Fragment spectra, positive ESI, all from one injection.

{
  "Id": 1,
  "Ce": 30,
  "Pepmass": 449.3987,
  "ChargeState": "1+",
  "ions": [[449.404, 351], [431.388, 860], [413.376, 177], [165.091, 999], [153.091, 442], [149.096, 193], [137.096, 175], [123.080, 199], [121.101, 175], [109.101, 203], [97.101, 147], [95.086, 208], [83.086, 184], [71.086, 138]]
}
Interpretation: Ion formula C29H53O3+; adduct and structure open. Estimated probability 0.97. RT = 192 s.
Annotated peaks: 449.404 precursor; 431.388 C29H51O2+ (H2O lost); 413.376 C29H49O+ (2 H2O lost); 165.091 C10H13O2+; 153.091 C9H13O2+; 149.096 C10H13O+; 137.096 C9H13O+; 123.080 C8H11O+; 121.101 C9H13+; 109.101 C8H13+; 97.101 C7H13+; 95.086 C7H11+; 83.086 C6H11+; 71.086 C5H11+

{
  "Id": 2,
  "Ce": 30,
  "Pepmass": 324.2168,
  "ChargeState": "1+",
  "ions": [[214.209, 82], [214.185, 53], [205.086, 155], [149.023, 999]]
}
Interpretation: Ion formula C18H30NO4+; adduct and structure open. Likely class: Benzene and substituted derivatives. Estimated probability 0.97. RT = 243 s.
Annotated peaks: 149.023 C8H5O3+

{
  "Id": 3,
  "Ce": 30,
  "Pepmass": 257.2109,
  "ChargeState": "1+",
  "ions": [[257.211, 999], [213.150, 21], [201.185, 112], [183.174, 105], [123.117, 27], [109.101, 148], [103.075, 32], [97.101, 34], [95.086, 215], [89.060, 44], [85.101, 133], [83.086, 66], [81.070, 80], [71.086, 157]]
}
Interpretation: Ion formula C15H29O3+; adduct and structure open. Estimated probability 1.00. RT = 252 s.
Annotated peaks: 257.211 precursor; 201.185 C12H25O2+ (C3H4O lost); 183.174 C12H23O+ (C3H6O2 lost); 123.117 C9H15+; 109.101 C8H13+; 103.075 C5H11O2+; 97.101 C7H13+; 95.086 C7H11+; 85.101 C6H13+; 83.086 C6H11+; 81.070 C6H9+; 71.086 C5H11+

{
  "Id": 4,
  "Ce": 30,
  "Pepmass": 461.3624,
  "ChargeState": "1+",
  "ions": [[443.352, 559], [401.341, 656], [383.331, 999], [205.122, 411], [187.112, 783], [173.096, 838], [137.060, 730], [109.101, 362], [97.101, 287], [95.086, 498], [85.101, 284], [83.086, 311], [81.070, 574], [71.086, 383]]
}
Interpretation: Ion formula C29H49O4+; adduct and structure open. Estimated probability 0.97. RT = 221 s.
Annotated peaks: 443.352 C29H47O3+ (H2O lost); 401.341 C27H45O2+ (C2H4O2 lost); 383.331 C27H43O+ (C2H6O3 lost); 205.122 C13H17O2+; 187.112 C13H15O+; 173.096 C12H13O+; 137.060 C8H9O2+; 109.101 C8H13+; 97.101 C7H13+; 95.086 C7H11+; 85.101 C6H13+; 83.086 C6H11+; 81.070 C6H9+; 71.086 C5H11+

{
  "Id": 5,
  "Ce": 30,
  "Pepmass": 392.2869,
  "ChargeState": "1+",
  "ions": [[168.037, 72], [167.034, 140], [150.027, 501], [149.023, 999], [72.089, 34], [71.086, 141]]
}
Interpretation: No annotation. RT = 205 s

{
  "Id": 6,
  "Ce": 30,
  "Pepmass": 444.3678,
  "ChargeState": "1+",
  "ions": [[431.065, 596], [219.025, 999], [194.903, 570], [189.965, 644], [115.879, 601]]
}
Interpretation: No annotation. RT = 187 s

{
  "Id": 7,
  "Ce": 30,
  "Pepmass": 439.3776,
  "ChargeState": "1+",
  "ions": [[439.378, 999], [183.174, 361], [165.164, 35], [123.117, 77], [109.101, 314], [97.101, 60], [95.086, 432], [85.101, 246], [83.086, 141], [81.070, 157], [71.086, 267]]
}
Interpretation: Ion formula C27H51O4+; adduct and structure open. Estimated probability 0.99. RT = 251 s.
Annotated peaks: 439.378 precursor; 183.174 C12H23O+; 165.164 C12H21+; 123.117 C9H15+; 109.101 C8H13+; 97.101 C7H13+; 95.086 C7H11+; 85.101 C6H13+; 83.086 C6H11+; 81.070 C6H9+; 71.086 C5H11+

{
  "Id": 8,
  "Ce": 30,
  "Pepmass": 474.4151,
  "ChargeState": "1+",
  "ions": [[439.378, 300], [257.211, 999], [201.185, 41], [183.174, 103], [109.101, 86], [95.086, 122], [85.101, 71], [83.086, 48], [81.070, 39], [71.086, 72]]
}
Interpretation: Fragments are those of a diacylglycerol. Mass fits DG 12:0_12:0, C27H52O5, as [M+NH4]+. The spectrum gives chain length, not branching or attachment site. RT = 251 s.
Annotated peaks: 439.378 C27H51O4+ (H2O + NH3 lost); 257.211 C15H29O3+; 201.185 C12H25O2+; 183.174 C12H23O+; 109.101 C8H13+; 95.086 C7H11+; 85.101 C6H13+; 83.086 C6H11+; 71.086 C5H11+

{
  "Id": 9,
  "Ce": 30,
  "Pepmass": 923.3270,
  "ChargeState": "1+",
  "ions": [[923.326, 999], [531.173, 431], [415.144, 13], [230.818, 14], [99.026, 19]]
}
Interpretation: No confident match or formula. RT = 225 s

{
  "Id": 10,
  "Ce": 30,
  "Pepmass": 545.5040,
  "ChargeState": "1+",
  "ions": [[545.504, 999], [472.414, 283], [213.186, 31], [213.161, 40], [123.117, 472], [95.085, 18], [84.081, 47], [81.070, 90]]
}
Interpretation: C35H65N2O2+; most likely C35H64N2O2 as [M+H]+. No structure assigned. Estimated probability 0.73. RT = 241 s.
Annotated peaks: 545.504 precursor; 472.414 C31H54NO2+ (C4H11N lost); 213.161 C11H21N2O2+; 123.117 C9H15+; 84.081 C5H10N+; 81.070 C6H9+
Ranked candidates for C35H64N2O2 [M+H]+: 20% CCCCCCCCCCCCCCCCCCCCC=CC1CC(=O)N(C2CC(C)(C)NC(C)(C)C2)C1=O (in silico); 80% not listed

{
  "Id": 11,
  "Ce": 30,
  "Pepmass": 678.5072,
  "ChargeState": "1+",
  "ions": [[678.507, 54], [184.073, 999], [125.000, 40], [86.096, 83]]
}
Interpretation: C36H73NO8P+; most likely C36H72NO8P as [M+H]+. No structure assigned. Estimated probability 1.00. RT = 249 s.
Annotated peaks: 678.507 precursor; 184.073 C5H15NO4P+; 125.000 C2H6O4P+; 86.096 C5H12N+

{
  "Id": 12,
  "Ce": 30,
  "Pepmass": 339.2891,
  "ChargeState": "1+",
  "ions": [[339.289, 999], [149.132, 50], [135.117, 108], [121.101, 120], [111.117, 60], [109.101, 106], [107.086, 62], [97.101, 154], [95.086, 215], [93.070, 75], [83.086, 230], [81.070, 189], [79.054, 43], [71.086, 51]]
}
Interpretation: Ion formula C21H39O3+; adduct and structure open. Likely class: Glycerolipids. May be an in-source fragment. Estimated probability 1.00. RT = 252 s.
Annotated peaks: 339.289 precursor; 149.132 C11H17+; 135.117 C10H15+; 121.101 C9H13+; 111.117 C8H15+; 109.101 C8H13+; 107.086 C8H11+; 97.101 C7H13+; 95.086 C7H11+; 93.070 C7H9+; 83.086 C6H11+; 81.070 C6H9+; 79.054 C6H7+; 71.086 C5H11+

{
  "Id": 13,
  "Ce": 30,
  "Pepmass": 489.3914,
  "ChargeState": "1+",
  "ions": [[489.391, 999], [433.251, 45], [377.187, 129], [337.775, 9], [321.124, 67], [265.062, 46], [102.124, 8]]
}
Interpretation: No confident match or formula. RT = 193 s

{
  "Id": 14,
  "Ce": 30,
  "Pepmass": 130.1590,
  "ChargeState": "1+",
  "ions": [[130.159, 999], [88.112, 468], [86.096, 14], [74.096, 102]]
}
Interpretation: Ion formula C8H20N+; adduct and structure open. Estimated probability 1.00. RT = 211 s.
Annotated peaks: 130.159 precursor; 88.112 C5H14N+ (C3H6 lost); 74.096 C4H12N+ (C4H8 lost)

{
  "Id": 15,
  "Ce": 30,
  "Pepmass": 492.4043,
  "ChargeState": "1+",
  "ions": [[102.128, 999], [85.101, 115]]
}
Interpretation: Best ion formula, uncertain: C30H54NO4+. Estimated probability 0.81. RT = 204 s.
Annotated peaks: 85.101 C6H13+

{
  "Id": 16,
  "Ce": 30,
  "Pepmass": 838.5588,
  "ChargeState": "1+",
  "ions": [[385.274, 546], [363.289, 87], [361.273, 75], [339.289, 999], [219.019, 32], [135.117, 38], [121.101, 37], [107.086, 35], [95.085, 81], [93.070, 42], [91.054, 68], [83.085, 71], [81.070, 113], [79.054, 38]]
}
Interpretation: Ion formula C46H81NO10P+; adduct and structure open. Estimated probability 0.99. RT = 244 s.
Annotated peaks: 385.274 C25H37O3+; 363.289 C23H39O3+; 361.273 C23H37O3+; 339.289 C21H39O3+; 95.085 C7H11+; 93.070 C7H9+; 91.054 C7H7+; 83.085 C6H11+; 81.070 C6H9+

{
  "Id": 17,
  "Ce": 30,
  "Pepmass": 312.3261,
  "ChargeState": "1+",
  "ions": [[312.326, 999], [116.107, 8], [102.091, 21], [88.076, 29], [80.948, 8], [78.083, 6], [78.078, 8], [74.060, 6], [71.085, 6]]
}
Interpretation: C20H42NO+; most likely C20H41NO as [M+H]+. No structure assigned. Estimated probability 0.94. RT = 215 s.
Annotated peaks: 312.326 precursor; 116.107 C6H14NO+; 102.091 C5H12NO+; 88.076 C4H10NO+; 74.060 C3H8NO+; 71.085 C5H11+

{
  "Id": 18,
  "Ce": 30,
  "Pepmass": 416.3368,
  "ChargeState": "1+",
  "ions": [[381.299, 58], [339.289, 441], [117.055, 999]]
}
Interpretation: Ion formula C23H46NO5+; adduct and structure open. Estimated probability 1.00. RT = 188 s.
Annotated peaks: 381.299 C23H41O4+ (H2O + NH3 lost); 339.289 C21H39O3+ (C2H7NO2 lost); 117.055 C5H9O3+

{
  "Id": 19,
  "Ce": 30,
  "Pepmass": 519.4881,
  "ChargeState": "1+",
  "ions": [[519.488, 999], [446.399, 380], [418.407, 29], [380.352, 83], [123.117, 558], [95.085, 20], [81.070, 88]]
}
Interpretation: Best ion formula, uncertain: C33H63N2O2+. Estimated probability 0.79. RT = 226 s.
Annotated peaks: 519.488 precursor; 446.399 C29H52NO2+ (C4H11N lost); 380.352 C24H46NO2+; 123.117 C9H15+; 81.070 C6H9+

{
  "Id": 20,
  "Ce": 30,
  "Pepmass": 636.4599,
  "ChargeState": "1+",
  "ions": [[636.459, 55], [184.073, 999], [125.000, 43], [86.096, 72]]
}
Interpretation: [M+H]+ of PC 25:0, C33H66NO8P. Estimated probability 0.98. RT = 207 s.
Annotated peaks: 636.459 precursor; 184.073 C5H15NO4P+; 125.000 C2H6O4P+; 86.096 C5H12N+

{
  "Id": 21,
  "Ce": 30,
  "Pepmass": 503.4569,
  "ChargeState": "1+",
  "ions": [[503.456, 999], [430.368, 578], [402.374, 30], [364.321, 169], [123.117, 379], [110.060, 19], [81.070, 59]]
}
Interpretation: Formula only (level 4): C32H58N2O2, [M+H]+. RT = 198 s.
Annotated peaks: 503.456 precursor; 430.368 C28H48NO2+ (C4H11N lost); 402.374 C27H48NO+; 364.321 C23H42NO2+; 123.117 C9H15+; 81.070 C6H9+

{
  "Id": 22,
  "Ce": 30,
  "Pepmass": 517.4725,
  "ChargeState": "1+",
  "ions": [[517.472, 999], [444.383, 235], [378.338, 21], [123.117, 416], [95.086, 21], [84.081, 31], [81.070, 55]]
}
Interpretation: Best formula C33H60N2O2 as [M+H]+; not identified further. RT = 213 s.
Annotated peaks: 517.472 precursor; 444.383 C29H50NO2+ (C4H11N lost); 123.117 C9H15+; 95.086 C7H11+; 84.081 C5H10N+; 81.070 C6H9+

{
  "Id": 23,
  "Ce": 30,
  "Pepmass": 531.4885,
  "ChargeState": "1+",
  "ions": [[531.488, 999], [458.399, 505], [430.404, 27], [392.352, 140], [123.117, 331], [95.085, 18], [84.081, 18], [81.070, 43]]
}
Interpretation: Best formula C34H62N2O2 as [M+H]+; not identified further. RT = 223 s.
Annotated peaks: 531.488 precursor; 458.399 C30H52NO2+ (C4H11N lost); 430.404 C29H52NO+; 392.352 C25H46NO2+; 123.117 C9H15+; 81.070 C6H9+

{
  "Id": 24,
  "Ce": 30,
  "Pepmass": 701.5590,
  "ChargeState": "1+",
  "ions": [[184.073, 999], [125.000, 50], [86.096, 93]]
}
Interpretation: [M+H]+ of SM 34:2;O2, C39H77N2O6P. Estimated probability 0.97. RT = 251 s.
Annotated peaks: 184.073 C5H15NO4P+; 125.000 C2H6O4P+; 86.096 C5H12N+

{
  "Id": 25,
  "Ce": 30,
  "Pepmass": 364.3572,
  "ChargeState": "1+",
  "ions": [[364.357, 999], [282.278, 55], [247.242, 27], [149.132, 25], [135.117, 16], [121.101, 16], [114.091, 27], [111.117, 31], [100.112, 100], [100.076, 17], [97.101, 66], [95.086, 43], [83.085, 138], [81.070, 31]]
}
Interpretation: C24H46NO+; most likely C24H45NO as [M+H]+. No structure assigned. Estimated probability 0.86. RT = 214 s.
Annotated peaks: 364.357 precursor; 282.278 C18H36NO+ (C6H10 lost); 247.242 C18H31+; 149.132 C11H17+; 135.117 C10H15+; 121.101 C9H13+; 114.091 C6H12NO+; 111.117 C8H15+; 100.112 C6H14N+; 100.076 C5H10NO+; 97.101 C7H13+; 95.086 C7H11+; 83.085 C6H11+; 81.070 C6H9+

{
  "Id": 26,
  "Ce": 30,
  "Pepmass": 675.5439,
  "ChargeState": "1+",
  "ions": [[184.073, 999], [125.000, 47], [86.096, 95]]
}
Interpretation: C37H76N2O6P+; most likely C37H75N2O6P as [M+H]+. No structure assigned. Estimated probability 0.96. RT = 243 s.
Annotated peaks: 184.073 C5H15NO4P+; 125.000 C2H6O4P+; 86.096 C5H12N+

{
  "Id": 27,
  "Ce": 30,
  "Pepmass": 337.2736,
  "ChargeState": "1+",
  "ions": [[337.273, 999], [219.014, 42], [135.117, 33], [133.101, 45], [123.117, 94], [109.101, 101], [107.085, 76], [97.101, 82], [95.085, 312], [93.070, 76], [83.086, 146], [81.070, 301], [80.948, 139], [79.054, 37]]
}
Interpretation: Ion formula C21H37O3+; adduct and structure open. Estimated probability 1.00. RT = 234 s.
Annotated peaks: 337.273 precursor; 135.117 C10H15+; 133.101 C10H13+; 123.117 C9H15+; 109.101 C8H13+; 107.085 C8H11+; 97.101 C7H13+; 95.085 C7H11+; 93.070 C7H9+; 83.086 C6H11+; 81.070 C6H9+; 79.054 C6H7+

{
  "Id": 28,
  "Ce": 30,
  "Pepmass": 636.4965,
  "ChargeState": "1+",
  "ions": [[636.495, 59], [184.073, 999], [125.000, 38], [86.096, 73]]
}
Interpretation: C34H71NO7P+; most likely C34H70NO7P as [M+H]+. No structure assigned. Estimated probability 1.00. RT = 236 s.
Annotated peaks: 636.495 precursor; 184.073 C5H15NO4P+; 86.096 C5H12N+

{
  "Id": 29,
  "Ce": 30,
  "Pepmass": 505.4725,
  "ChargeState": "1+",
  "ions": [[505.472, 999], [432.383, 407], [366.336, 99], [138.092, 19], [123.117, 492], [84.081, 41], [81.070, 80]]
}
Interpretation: Best ion formula, uncertain: C32H61N2O2+. Estimated probability 0.82. RT = 197 s.
Annotated peaks: 505.472 precursor; 432.383 C28H50NO2+ (C4H11N lost); 366.336 C23H44NO2+; 123.117 C9H15+; 84.081 C5H10N+; 81.070 C6H9+

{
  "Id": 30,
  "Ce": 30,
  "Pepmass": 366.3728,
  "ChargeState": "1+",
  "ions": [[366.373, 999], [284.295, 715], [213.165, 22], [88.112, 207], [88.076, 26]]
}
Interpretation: C24H48NO+; most likely C24H47NO as [M+H]+. No structure assigned. Estimated probability 0.73. RT = 238 s.
Annotated peaks: 366.373 precursor; 284.295 C18H38NO+ (C6H10 lost); 88.112 C5H14N+
Ranked candidates for C24H47NO [M+H]+: 30% N-cyclohexyloctadecanamide, CCCCCCCCCCCCCCCCCC(=O)NC1CCCCC1; 4% amylamine-C19:1, CCCCCCCCC=CCCCCCCCCC(=O)NCCCCC; 66% not listed

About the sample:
Species: Homo sapiens
MS platform: Thermo Q Exactive HF hybrid Orbitrap
Study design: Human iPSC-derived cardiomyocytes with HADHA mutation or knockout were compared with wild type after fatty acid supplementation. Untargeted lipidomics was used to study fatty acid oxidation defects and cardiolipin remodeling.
Run details: method: reversed phase C18, positive mode; genotype: HADHA mutant; material: iPSC-derived cardiomyocytes; time: 6 days; treatment: fatty acid supplementation; mass range: lowmz
Project: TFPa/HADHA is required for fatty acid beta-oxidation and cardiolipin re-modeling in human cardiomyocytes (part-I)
